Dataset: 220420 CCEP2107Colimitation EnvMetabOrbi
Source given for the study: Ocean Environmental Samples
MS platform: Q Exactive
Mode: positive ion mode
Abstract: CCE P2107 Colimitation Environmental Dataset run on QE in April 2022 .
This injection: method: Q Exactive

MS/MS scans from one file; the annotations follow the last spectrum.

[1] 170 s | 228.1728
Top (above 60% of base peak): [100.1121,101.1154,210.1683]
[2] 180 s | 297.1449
Top (above 60% of base peak): [297.1455 [precursor]]
High (25-60%): [279.1351 [C14H19N2O4+ (H2O lost)],280.1164]
Mid (5-25%): [107.0856 [C8H11+],109.0649 [C7H9O+],110.0603 [C6H8NO+],124.0760 [C7H10NO+],138.0915 [C8H12NO+],145.1018 [C11H13+],152.0707 [C8H10NO2+],173.0964 [C12H13O+],190.1230 [C12H16NO+],191.1063 [C12H15O2+],192.1012 [C11H14NO2+],197.0926 [C9H13N2O3+],206.1178 [C12H16NO2+ (C2H5NO3 lost)],215.1060,220.0973 [C12H14NO3+ (C2H7NO2 lost)],233.0559,234.1127 [C13H16NO3+ (CH5NO2 lost)],236.1281 [C13H18NO3+ (CH3NO2 lost)],237.1237 [C12H17N2O3+ (C2H4O2 lost)],251.1397 [C13H19N2O3+ (CH2O2 lost)],252.1223,261.1221,262.1075 [C14H16NO4+ (H2O + NH3 lost)],265.1208,279.1731]
[3] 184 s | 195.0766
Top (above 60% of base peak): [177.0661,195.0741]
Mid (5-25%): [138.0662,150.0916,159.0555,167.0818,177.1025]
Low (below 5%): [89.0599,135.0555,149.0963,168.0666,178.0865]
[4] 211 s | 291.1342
Top (above 60% of base peak): [291.1332 [precursor]]
Mid (5-25%): [124.0759 [C7H10NO+],226.1102 [C14H14N2O+•],228.1021 [C14H14NO2+ (CH5NO2 lost)],240.1262,245.1297 [C14H17N2O2+ (CH2O2 lost)],246.1125 [C14H16NO3+ (CH3NO lost)],255.1497,259.1081 [C14H15N2O3+ (CH4O lost)],259.1444,273.1235 [C15H17N2O3+ (H2O lost)],274.1068 [C15H16NO4+ (NH3 lost)]]
Low (below 5%): [110.0603 [C6H8NO+],122.0601 [C7H8NO+],136.0757 [C8H10NO+],157.1013 [C12H13+],161.1076 [C10H13N2+],200.1068 [C13H14NO+ (C2H5NO3 lost)],202.1232 [C13H16NO+ (C2H3NO3 lost)],217.0986,230.1185 [C14H16NO2+ (CH3NO2 lost)],231.1126 [C13H15N2O2+ (C2H4O2 lost)],231.1523,238.1184,247.1458,263.1399 [C14H19N2O3+ (CO lost)],273.0880,273.1587]

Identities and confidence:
1 (228.1728): Unassigned.
2 (297.1449): Ion formula C14H21N2O5+; adduct and structure open.
3 (195.0766): No annotation.
4 (291.1342): Ion formula C15H19N2O4+; adduct and structure open.
